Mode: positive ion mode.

Spectrum(Title="F1", Ce=53, Charge="1+", ParentMz=252.1083, mz_array=[56.0498, 74.0602, 84.0809, 90.0551, 97.0285, 102.0551, 122.0602, 168.0659, 188.0926, 216.0874, 233.1217, 234.0979, 235.1015, 252.1098], intensity_array=[12, 8, 12, 18, 7, 35, 11, 28, 20, 38, 7, 100, 10, 12], assignment=["C3H6N+", "C3H8NO+", "C5H10N+", "C3H8NO2+", "C5H5O2+", "C4H8NO2+", "C7H8NO+", "C8H10NO3+", "C8H14NO4+", "C9H14NO5+", "", "C9H16NO6+", "", "C9H18NO7+ (precursor)"])
Assignment: C9H18NO7+; most likely C9H17NO7 as [M+H]+. No structure assigned. Likely class: Carboxylic acids and derivatives. (p = 0.96). Eluted at 14.0 min.
Structure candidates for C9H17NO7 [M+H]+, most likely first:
17% N-(1-Deoxy-1-fructosyl)alanine, CC(NCC1(O)OC(CO)C(O)C1O)C(=O)O
11% N-(1-deoxy-fructopyranos-1-yl)-alanine betaine, CC(NCC1(O)OCC(O)C(O)C1O)C(=O)O
6% CC(NCC(=O)C(O)C(O)C(O)CO)C(=O)O
4% CC(NC(C=O)C(O)C(O)C(O)CO)C(=O)O
4% CC(NC1(CO)OCC(O)C(O)C1O)C(=O)O
58% none of these

Spectrum(Title="F2", Ce=53, Charge="1+", ParentMz=285.1451, mz_array=[68.0497, 70.0653, 84.0810, 87.0442, 95.0605, 109.0763, 110.0714, 121.0763, 124.0397, 163.0869, 181.0976, 195.1135, 199.1083, 285.1447], intensity_array=[5, 19, 12, 46, 5, 16, 4, 6, 5, 10, 7, 11, 18, 100], assignment=["C4H6N+", "C4H8N+", "C5H10N+", "C4H7O2+", "C5H7N2+", "C6H9N2+", "", "C7H9N2+", "C6H6NO2+", "C9H11N2O+", "C9H13N2O2+", "C10H15N2O2+", "C9H15N2O3+", "C13H21N2O5+ (precursor)"])
Assignment: Tentative composition C13H21N2O5+. (p = 0.78). Eluted at 14.0 min.

Spectrum(Title="F3", Ce=53, Charge="1+", ParentMz=234.0979, mz_array=[70.0653, 72.0810, 84.0809, 86.0602, 90.0551, 102.0551, 122.0603, 144.9934, 168.0660, 170.0816, 188.0922, 216.0874, 216.1223, 234.0977], intensity_array=[52, 53, 66, 21, 28, 34, 23, 27, 45, 24, 53, 100, 39, 100], assignment=["C4H8N+", "C4H10N+", "C5H10N+", "C4H8NO+", "C3H8NO2+", "C4H8NO2+", "C7H8NO+", "", "C8H10NO3+", "C8H12NO3+", "C8H14NO4+", "C9H14NO5+", "", "C9H16NO6+ (precursor)"])
Assignment: The ion is C9H16NO6+. Another ion of the same compound would help confirm this. (p = 0.93) Possibly an in-source product of F1. Eluted at 14.0 min.

Spectrum(Title="F4", Ce=53, Charge="1+", ParentMz=190.0714, mz_array=[56.0498, 62.0603, 68.0497, 84.0445, 84.0809, 85.0478, 86.0602, 102.0551, 130.0501, 131.0537, 144.0658, 148.0607, 154.0501, 172.0609], intensity_array=[4, 2, 2, 64, 3, 3, 6, 20, 100, 6, 4, 19, 3, 5], assignment=["C3H6N+", "", "", "C4H6NO+", "C5H10N+", "", "C4H8NO+", "C4H8NO2+", "C5H8NO3+ (piece *CC(NC(C)=O)C(=O)O)", "", "C6H10NO3+", "C5H10NO4+", "C7H8NO3+", "C7H10NO4+"])
Assignment: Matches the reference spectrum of N-acetyl-dl-glutamic acid. Formula C7H11NO5, ion [M+H]+, structure CC(=O)NC(CCC(=O)O)C(=O)O. (Organic acids and derivatives / Carboxylic acids and derivatives). Eluted at 14.1 min.

Spectrum(Title="F5", Ce=53, Charge="1+", ParentMz=238.0716, mz_array=[80.0496, 84.0809, 91.0544, 110.0602, 117.0575, 118.0654, 130.0655, 130.0865, 146.0604, 147.0684, 148.0760, 192.0660, 193.0695, 219.1059], intensity_array=[4, 31, 4, 14, 6, 8, 5, 10, 10, 5, 9, 100, 13, 2], assignment=["C5H6N+", "", "", "C6H8NO+", "", "C8H8N+", "C9H8N+", "", "C9H8NO+", "", "C9H10NO+", "C10H10NO3+", "", ""])
Assignment: C11H12NO5+; most likely C11H11NO5 as [M+H]+. No structure assigned. (p = 0.84). Eluted at 14.1 min.

Spectrum(Title="F6", Ce=53, Charge="1+", ParentMz=236.1134, mz_array=[69.0337, 70.0653, 81.0336, 84.0809, 86.0602, 87.0442, 97.0285, 98.0601, 164.0709, 182.0817, 200.0922, 218.1027, 219.1061, 236.1131], intensity_array=[8, 10, 10, 6, 15, 18, 13, 11, 5, 17, 19, 100, 12, 32], assignment=["C4H5O+", "C4H8N+", "C5H5O+", "C5H10N+", "C4H8NO+", "C4H7O2+", "C5H5O2+", "C5H8NO+", "C9H10NO2+", "C9H12NO3+", "C9H14NO4+", "C9H16NO5+", "", "C9H18NO6+ (precursor)"])
Assignment: C9H18NO6+; most likely C9H17NO6 as [M+H]+. No structure assigned. Likely class: Carboxylic acids and derivatives. (p = 0.95). Eluted at 14.1 min.

Spectrum(Title="F7", Ce=53, Charge="1+", ParentMz=120.0657, mz_array=[56.0498, 74.0602, 75.0635, 102.0551, 120.0659], intensity_array=[33, 100, 4, 19, 12], assignment=["C3H6N+", "C3H8NO+", "", "C4H8NO2+", "C4H10NO3+ (precursor)"])
Assignment: C4H10NO3+; most likely C4H9NO3 as [M+H]+. No structure assigned. Likely class: Carboxylic acids and derivatives. (p = 1.00). Eluted at 14.1 min.
Structure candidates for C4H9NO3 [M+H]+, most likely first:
16% threonine, CC(O)C(N)C(=O)O
84% none of these

Spectrum(Title="F8", Ce=53, Charge="1+", ParentMz=258.1104, mz_array=[58.0654, 60.0811, 70.0652, 71.0731, 86.0966, 98.9843, 104.1071, 105.1105, 125.0001, 184.0738, 258.1110], intensity_array=[3, 8, 2, 9, 15, 16, 100, 6, 15, 8, 35], assignment=["C3H8N+", "C3H10N+", "", "", "C5H12N+", "H4O4P+", "C5H14NO+", "", "C2H6O4P+", "C5H15NO4P+", "C8H21NO6P+ (precursor)"])
Assignment: C8H20NO6P, seen as [M+H]+. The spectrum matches Glycero-3-phosphocholine, C[N+](C)(C)CCOP(=O)([O-])OCC(O)CO (MSI level 2). Compound class: Lipids and lipid-like molecules > Glycerophospholipids. Eluted at 14.1 min.

Spectrum(Title="F9", Ce=53, Charge="1+", ParentMz=291.1554, mz_array=[56.0498, 67.0545, 70.0653, 84.0809, 85.0843, 128.0708, 130.0865, 131.0901, 144.0661, 162.0765, 244.1296, 273.1449, 274.1489, 291.1563], intensity_array=[3, 5, 9, 100, 5, 3, 45, 3, 2, 4, 2, 65, 9, 10], assignment=["", "C5H7+", "C4H8N+", "C5H10N+", "", "", "C6H12NO2+", "", "", "", "", "C12H21N2O5+", "", "C12H23N2O6+ (precursor)"])
Assignment: The ion is C12H23N2O6+. Likely class: Carboxylic acids and derivatives. (p = 0.99). Eluted at 14.2 min.

Spectrum(Title="F10", Ce=53, Charge="1+", ParentMz=224.1134, mz_array=[61.0399, 62.0603, 69.0337, 70.0653, 74.0602, 86.0601, 88.0758, 99.0442, 117.0547, 178.0863, 178.1074, 188.0923, 206.1029, 224.1126], intensity_array=[19, 37, 11, 11, 12, 9, 13, 13, 21, 9, 20, 21, 51, 100], assignment=["", "C2H8NO+", "C4H5O+", "C4H8N+", "C3H8NO+", "C4H8NO+", "C4H10NO+", "C5H7O2+", "C5H9O3+", "", "C7H16NO4+", "C8H14NO4+", "C8H16NO5+", "C8H18NO6+ (precursor)"])
Assignment: C8H18NO6+; most likely C8H17NO6 as [M+H]+. No structure assigned. Likely class: Carboxylic acids and derivatives. (p = 0.98). Eluted at 14.2 min.
Structure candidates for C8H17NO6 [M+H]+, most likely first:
21% CC(NCC(O)C(O)C(O)CO)C(=O)O
4% O=C(O)C(CC(O)C(O)CO)NCCO (in silico)
4% CC(O)C(OC(CO)OCCN)C(=O)O
71% none of these

Spectrum(Title="F11", Ce=53, Charge="1+", ParentMz=174.0877, mz_array=[56.0498, 68.0497, 70.0653, 71.0493, 83.0605, 84.0445, 85.0397, 111.0443, 111.0556, 114.0551, 129.0660, 130.0501, 157.0611, 174.0879], intensity_array=[12, 19, 68, 12, 16, 49, 13, 13, 19, 100, 20, 28, 36, 49], assignment=["C3H6N+", "C4H6N+", "C4H8N+", "C4H7O+", "C4H7N2+", "C4H6NO+", "C3H5N2O+", "", "C5H7N2O+", "C5H8NO2+", "C5H9N2O2+", "C5H8NO3+", "C6H9N2O3+", "C6H12N3O3+ (precursor)"])
Assignment: C6H12N3O3+; most likely C6H11N3O3 as [M+H]+. No structure assigned. (p = 0.80). Eluted at 14.2 min.
Structure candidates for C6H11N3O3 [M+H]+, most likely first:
15% 2-oxoarginine, N=C(N)NCCCC(=O)C(=O)O
85% none of these

Spectrum(Title="F12", Ce=53, Charge="1+", ParentMz=146.0815, mz_array=[55.0545, 62.9293, 80.0496, 82.0653, 83.0686, 84.0445, 84.0809, 85.0286, 100.0758, 121.9664, 123.9646, 128.0708, 129.0743, 146.0815], intensity_array=[5, 4, 4, 100, 5, 5, 7, 3, 29, 5, 3, 44, 3, 60], assignment=["", "", "", "C5H8N+", "", "C4H6NO+", "C5H10N+", "C4H5O2+", "C5H10NO+", "", "", "C6H10NO2+", "", "C6H12NO3+ (precursor)"])
Assignment: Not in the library, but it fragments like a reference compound (CCNC(CCC(=O)O)C(=O)O) offset by -30.0106 = -CH2O. (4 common, 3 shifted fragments) Formula C6H11NO3, [M+H]+. The scaffold is a hypothesis. Eluted at 14.4 min.

Spectrum(Title="F13", Ce=53, Charge="1+", ParentMz=212.0956, mz_array=[58.0654, 59.0494, 70.0653, 72.0809, 84.0810, 88.0758, 90.0915, 112.0394, 123.0112, 126.0550, 140.0345, 168.0693, 194.0449, 212.0955], intensity_array=[10, 1, 1, 6, 1, 2, 9, 1, 7, 1, 2, 3, 1, 100], assignment=["C3H8N+", "C3H7O+", "C4H8N+", "C4H10N+", "C5H10N+", "C4H10NO+", "C4H12NO+", "C5H6NO2+", "C3H7O3S+", "C6H8NO2+", "", "C5H14NO3S+", "", "C7H18NO4S+ (precursor)"])
Assignment: The ion is C7H18NO4S+. Likely class: Organic sulfonic acids and derivatives. (p = 1.00). Eluted at 14.4 min.

Spectrum(Title="F14", Ce=53, Charge="1+", ParentMz=190.0714, mz_array=[56.0498, 84.0445, 84.0809, 85.0479, 102.0551, 129.1025, 130.0501, 131.0536, 144.0659, 148.0607, 172.0608], intensity_array=[4, 60, 6, 3, 19, 3, 100, 6, 4, 18, 4], assignment=["C3H6N+", "C4H6NO+", "", "", "C4H8NO2+", "", "C5H8NO3+ (piece *CC(NC(C)=O)C(=O)O)", "", "C6H10NO3+", "C5H10NO4+", "C7H10NO4+"])
Assignment: [M+H]+, C7H11NO5, CC(=O)NC(CCC(=O)O)C(=O)O, N-acetyl-dl-glutamic acid [level 2]. Class: Organic acids and derivatives > Carboxylic acids and derivatives. Eluted at 14.4 min.

Spectrum(Title="F15", Ce=53, Charge="1+", ParentMz=159.0767, mz_array=[60.0447, 68.0497, 72.0445, 83.0605, 84.0445, 95.0605, 96.0445, 100.0395, 110.0714, 113.0711, 114.0552, 117.0659, 142.0865, 159.0767], intensity_array=[3, 3, 10, 27, 12, 3, 3, 3, 3, 43, 4, 4, 2, 100], assignment=["C2H6NO+", "", "C3H6NO+", "C4H7N2+", "C4H6NO+", "C5H7N2+", "C5H6NO+", "C4H6NO2+", "", "C5H9N2O+", "", "C4H9N2O2+", "", "C6H11N2O3+ (precursor)"])
Assignment: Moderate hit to 5-hydroxyectoine, CC1=NC(C(=O)O)C(O)CN1; C6H10N2O3 as [M+H]+. The formula is firmer than the structure. Belongs to Carboxylic acids and derivatives. Eluted at 14.4 min.

Spectrum(Title="F16", Ce=53, Charge="1+", ParentMz=252.1082, mz_array=[56.0498, 74.0602, 84.0809, 102.0551, 103.0584, 130.0866, 234.0982, 252.1084], intensity_array=[21, 19, 7, 100, 4, 4, 9, 12], assignment=["C3H6N+", "C3H8NO+", "", "C4H8NO2+", "", "C6H12NO2+", "C9H16NO6+", "C9H18NO7+ (precursor)"])
Assignment: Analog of 3-hydroxybutyroyl homoserine (CC(O)CC(=O)NC(CCO)C(=O)O); mass difference +46.0055, +CH2O2. (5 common, 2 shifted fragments) Likely C9H17NO7, observed as [M+H]+. The formula is firmer than the structure. Eluted at 14.4 min.

Spectrum(Title="F17", Ce=53, Charge="1+", ParentMz=285.1450, mz_array=[70.0653, 84.0809, 87.0442, 109.0762, 110.0715, 111.0443, 116.0708, 121.0763, 135.0920, 163.0869, 175.1195, 181.0977, 199.1083, 285.1446], intensity_array=[26, 13, 45, 9, 16, 6, 6, 8, 4, 13, 6, 10, 19, 100], assignment=["C4H8N+", "C5H10N+", "C4H7O2+", "C6H9N2+", "", "C6H7O2+", "C5H10NO2+", "C7H9N2+", "C8H11N2+", "C9H11N2O+", "", "C9H13N2O2+", "C9H15N2O3+", "C13H21N2O5+ (precursor)"])
Assignment: Tentative composition C13H21N2O5+. (p = 0.78). Eluted at 14.5 min.

Spectrum(Title="F18", Ce=53, Charge="1+", ParentMz=307.1508, mz_array=[68.0497, 80.0496, 84.0809, 107.0606, 121.0762, 130.0865, 163.0870, 181.0976, 199.1084, 271.1293, 272.1126, 289.1398, 290.1437, 307.1502], intensity_array=[10, 8, 38, 20, 20, 14, 9, 14, 33, 9, 12, 65, 7, 100], assignment=["C4H6N+", "C5H6N+", "C5H10N+", "C6H7N2+", "C7H9N2+", "C6H12NO2+", "C9H11N2O+", "C9H13N2O2+", "C9H15N2O3+", "C12H19N2O5+", "C12H18NO6+", "C12H21N2O6+", "", "C12H23N2O7+ (precursor)"])
Assignment: C12H23N2O7+; most likely C12H22N2O7 as [M+H]+. No structure assigned. (p = 0.83). Eluted at 14.5 min.

Spectrum(Title="F19", Ce=53, Charge="1+", ParentMz=384.2139, mz_array=[67.0545, 70.0653, 84.0446, 84.0809, 116.0707, 130.0867, 145.0764, 203.0534, 237.1236, 321.1807, 339.1923, 340.1944, 366.2042, 384.2149], intensity_array=[7, 36, 7, 52, 7, 10, 15, 11, 8, 11, 43, 9, 20, 100], assignment=["C5H7+", "C4H8N+", "C4H6NO+", "C5H10N+", "C5H10NO2+", "C6H12NO2+", "C9H9N2+", "C6H9N3O5+•", "C12H17N2O3+", "C17H25N2O4+", "C17H27N2O5+", "", "C18H28N3O5+", "C18H30N3O6+ (precursor)"])
Assignment: Best formula C18H29N3O6 as [M+H]+; not identified further. Eluted at 14.5 min.

Spectrum(Title="F20", Ce=53, Charge="1+", ParentMz=120.0657, mz_array=[56.0498, 57.0338, 74.0602, 75.0635, 84.0445, 102.0551, 120.0657], intensity_array=[39, 3, 100, 4, 4, 29, 8], assignment=["C3H6N+", "", "C3H8NO+", "", "C4H6NO+", "C4H8NO2+", "C4H10NO3+ (precursor)"])
Assignment: C4H10NO3+; most likely C4H9NO3 as [M+H]+. No structure assigned. Likely class: Carboxylic acids and derivatives. (p = 1.00). Eluted at 14.5 min.
Structure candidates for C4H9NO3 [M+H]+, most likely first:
16% threonine, CC(O)C(N)C(=O)O
84% none of these

Spectrum(Title="F21", Ce=53, Charge="1+", ParentMz=334.1617, mz_array=[56.0498, 68.0496, 70.0653, 82.0652, 84.0445, 84.0809, 85.0841, 116.0707, 128.0708, 130.0866, 173.0925, 288.1562, 316.1503, 334.1609], intensity_array=[6, 5, 29, 10, 8, 100, 7, 7, 12, 16, 5, 7, 9, 26], assignment=["C3H6N+", "C4H6N+", "C4H8N+", "C5H8N+", "C4H6NO+", "C5H10N+", "", "C5H10NO2+", "C6H10NO2+", "C6H12NO2+", "C7H13N2O3+", "C12H22N3O5+", "C13H22N3O6+", "C13H24N3O7+ (precursor)"])
Assignment: C13H24N3O7+; most likely C13H23N3O7 as [M+H]+. No structure assigned. (p = 0.80). Eluted at 14.5 min.

Spectrum(Title="F22", Ce=53, Charge="1+", ParentMz=148.0606, mz_array=[56.0498, 84.0445, 85.0478, 88.0394, 102.0551, 130.0501, 148.0607], intensity_array=[6, 100, 5, 12, 29, 23, 7], assignment=["C3H6N+", "C4H6NO+", "", "", "C4H8NO2+", "C5H8NO3+", "C5H10NO4+ (precursor)"])
Assignment: Level 2: glutamic acid | C5H9NO4 | [M+H]+ | NC(CCC(=O)O)C(=O)O. Belongs to Organic acids and derivatives / Carboxylic acids and derivatives. Eluted at 14.6 min.

Spectrum(Title="F23", Ce=53, Charge="1+", ParentMz=84.0445, mz_array=[53.0025, 56.0498, 57.0338, 57.0533, 84.0445], intensity_array=[2, 33, 1, 2, 100], assignment=["C3HO+", "C3H6N+", "", "", "C4H6NO+ (precursor)"])
Assignment: The ion is C4H6NO+. May be an in-source fragment. (p = 1.00). Eluted at 14.6 min.

Spectrum(Title="F24", Ce=53, Charge="1+", ParentMz=229.1292, mz_array=[70.0653, 71.0686, 74.0714, 114.0664, 116.0708, 132.0658, 166.0979, 184.1085, 212.1036, 229.1314], intensity_array=[100, 5, 3, 27, 20, 4, 12, 3, 3, 36], assignment=["C4H8N+", "", "", "C4H8N3O+", "C5H10NO2+", "", "C8H12N3O+", "C8H14N3O2+", "C9H14N3O3+", "C9H17N4O3+ (precursor)"])
Assignment: Formula C9H16N4O3, ion [M+H]+. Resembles N(delta)-(5-Methyl-4-oxo-2-imidazolin-2-yl)ornithine (CC1N=C(NCCCC(N)C(=O)O)NC1=O) but not peak for peak; possibly an isomer. The isomer Cc1[nH]c(NCCCC(N)C(=O)O)nc1O fits about as well. Compound class: Carboxylic acids and derivatives. Eluted at 14.6 min.

Spectrum(Title="F25", Ce=53, Charge="1+", ParentMz=204.0983, mz_array=[60.0559, 68.0497, 70.0653, 80.0496, 84.0809, 98.0350, 98.0602, 116.0708, 130.0865, 140.1073, 157.0974, 158.0816, 186.0892, 204.0995], intensity_array=[16, 8, 13, 7, 100, 9, 12, 9, 48, 8, 10, 8, 8, 65], assignment=["", "C4H6N+", "C4H8N+", "C5H6N+", "C5H10N+", "C3H4N3O+", "C5H8NO+", "C5H10NO2+", "C6H12NO2+", "", "", "", "", "C7H14N3O4+ (precursor)"])
Assignment: Tentative composition C7H14N3O4+. (p = 0.89). Eluted at 14.6 min.

Spectrum(Title="F26", Ce=53, Charge="1+", ParentMz=260.1245, mz_array=[57.0450, 68.0496, 70.0653, 74.0714, 84.0445, 84.0809, 88.0394, 114.0664, 144.0767, 169.0498, 202.0714, 216.1347, 242.1152, 260.1247], intensity_array=[6, 4, 12, 26, 5, 14, 4, 7, 3, 6, 5, 4, 5, 100], assignment=["C2H5N2+", "C4H6N+", "C4H8N+", "", "C4H6NO+", "C5H10N+", "C3H6NO2+", "C4H8N3O+", "C5H10N3O2+", "C8H9O4+", "C8H12NO5+", "C9H18N3O3+", "", "C10H18N3O5+ (precursor)"])
Assignment: Tentative composition C10H18N3O5+. (p = 0.83). Eluted at 14.6 min.

Spectrum(Title="F27", Ce=53, Charge="1+", ParentMz=253.1187, mz_array=[56.0498, 67.0544, 70.0653, 74.0602, 80.0497, 84.0809, 85.0843, 102.0551, 103.0584, 124.0396, 130.0865, 234.0976, 253.1164], intensity_array=[20, 2, 2, 21, 3, 35, 2, 100, 6, 2, 22, 9, 2], assignment=["C3H6N+", "", "", "C3H8NO+", "", "C5H10N+", "", "C4H8NO2+", "", "", "C6H12NO2+", "", "C12H17N2O4+ (precursor)"])
Assignment: The ion is C12H17N2O4+. Likely class: Carboxylic acids and derivatives. (p = 0.95). Eluted at 14.6 min.

Spectrum(Title="F28", Ce=53, Charge="1+", ParentMz=302.1358, mz_array=[56.0498, 70.0653, 83.0605, 84.0809, 93.0449, 95.0605, 110.0715, 116.0709, 156.0771, 186.0879, 238.1192, 256.1297, 257.1350, 302.1348], intensity_array=[3, 20, 17, 12, 9, 9, 27, 4, 5, 7, 4, 38, 4, 100], assignment=["C3H6N+", "C4H8N+", "C4H7N2+", "C5H10N+", "C5H5N2+", "C5H7N2+", "C5H8N3+", "C5H10NO2+", "C6H10N3O2+", "C7H12N3O3+", "C11H16N3O3+", "C11H18N3O4+", "", "C12H20N3O6+ (precursor)"])
Assignment: C12H20N3O6+; most likely C12H19N3O6 as [M+H]+. No structure assigned. Likely class: Carboxylic acids and derivatives. (p = 0.91). Eluted at 14.6 min.

Spectrum(Title="F29", Ce=53, Charge="1+", ParentMz=316.1513, mz_array=[56.0498, 70.0653, 84.0809, 85.0841, 112.0506, 116.0708, 184.0722, 202.0828, 210.1245, 252.1346, 256.1295, 270.1453, 298.1404, 316.1509], intensity_array=[6, 51, 100, 5, 8, 16, 7, 13, 15, 5, 18, 15, 14, 29], assignment=["C3H6N+", "C4H8N+", "C5H10N+", "", "C4H6N3O+", "C5H10NO2+", "C7H10N3O3+", "C7H12N3O4+", "C10H16N3O2+", "C12H18N3O3+", "C11H18N3O4+", "C12H20N3O4+", "C13H20N3O5+", "C13H22N3O6+ (precursor)"])
Assignment: C13H22N3O6+; most likely C13H21N3O6 as [M+H]+. No structure assigned. (p = 0.77). Eluted at 14.6 min.
Structure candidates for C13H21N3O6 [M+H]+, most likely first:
32% Trofinetide, CC1(C(=O)NC(CCC(=O)O)C(=O)O)CCCN1C(=O)CN
68% none of these

Spectrum(Title="F30", Ce=53, Charge="1+", ParentMz=156.0770, mz_array=[56.0498, 81.0449, 82.0527, 83.0605, 93.0449, 95.0605, 110.0714, 111.0748, 156.0771], intensity_array=[3, 3, 7, 17, 10, 6, 100, 5, 19], assignment=["C3H6N+", "C4H5N2+ (piece *Cc1cnc[nH]1)", "", "C4H7N2+ (piece *Cc1cnc[nH]1)", "C5H5N2+", "C5H7N2+", "C5H8N3+ histidine immonium", "", "C6H10N3O2+ (precursor)"])
Assignment: histidine, C6H9N3O2, [M+H]+, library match (level 2). SMILES NC(Cc1cnc[nH]1)C(=O)O. Class: Organic acids and derivatives / Carboxylic acids and derivatives. Eluted at 14.7 min.

Spectrum(Title="F31", Ce=53, Charge="1+", ParentMz=145.0975, mz_array=[56.0498, 62.9293, 70.0653, 72.0809, 81.0336, 82.0653, 85.0285, 97.0285, 98.0602, 100.0758, 101.0791, 121.9664, 128.0709, 145.0974], intensity_array=[26, 6, 4, 6, 6, 13, 12, 5, 6, 100, 6, 9, 11, 39], assignment=["C3H6N+", "", "C4H8N+", "C4H10N+", "C5H5O+", "C5H8N+", "C4H5O2+", "", "C5H8NO+", "C5H10NO+", "", "", "C6H10NO2+", "C6H13N2O2+ (precursor)"])
Assignment: C6H13N2O2+; most likely C6H12N2O2 as [M+H]+. No structure assigned. (p = 0.83). Eluted at 14.7 min.

Spectrum(Title="F32", Ce=53, Charge="1+", ParentMz=318.1305, mz_array=[68.0497, 70.0653, 80.0496, 84.0809, 95.0605, 110.0714, 112.0507, 116.0708, 130.0866, 132.0659, 184.0723, 202.0829, 272.1248, 299.1359], intensity_array=[8, 100, 6, 47, 11, 7, 18, 30, 9, 7, 12, 27, 7, 7], assignment=["C4H6N+", "C4H8N+", "C5H6N+", "C5H10N+", "C5H7N2+", "C5H8N3+", "C4H6N3O+", "C5H10NO2+", "C6H12NO2+", "C5H10NO3+", "C7H10N3O3+", "C7H12N3O4+", "C11H18N3O5+", ""])
Assignment: Tentative composition C12H20N3O7+. (p = 0.60). Eluted at 14.8 min.

Spectrum(Title="F33", Ce=53, Charge="1+", ParentMz=266.1236, mz_array=[69.0336, 70.0653, 86.0602, 87.0442, 97.0285, 98.0602, 104.0707, 116.0707, 120.0446, 182.0815, 230.1026, 248.1132, 249.1163, 266.1238], intensity_array=[8, 8, 13, 14, 7, 17, 6, 5, 14, 9, 21, 100, 13, 41], assignment=["C4H5O+", "C4H8N+", "C4H8NO+", "C4H7O2+", "C5H5O2+", "C5H8NO+", "C4H10NO2+", "C5H10NO2+", "C7H6NO+", "C9H12NO3+", "C10H16NO5+", "C10H18NO6+", "", "C10H20NO7+ (precursor)"])
Assignment: The ion is C10H20NO7+. Likely class: Carboxylic acids and derivatives. (p = 1.00). Eluted at 14.8 min.

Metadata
Organism listed for the study: Mus musculus
Mass spectrometer: Thermo Q Exactive Orbitrap
Preparation in this study: Stool homogenized in 50% acetonitrile, extracted with cold methanol containing labelled internal standards; 10 uL injected on HILIC (ZIC-pHILIC) LC-MS, Q Exactive Orbitrap, full scan with polarity switching, 85-1275 m/z; IDEOM processing.
Sample: chromatography: HILIC; Merck SeQuant ZIC-pHILIC (150 x 2.1mm,5um); material: Feces
Title: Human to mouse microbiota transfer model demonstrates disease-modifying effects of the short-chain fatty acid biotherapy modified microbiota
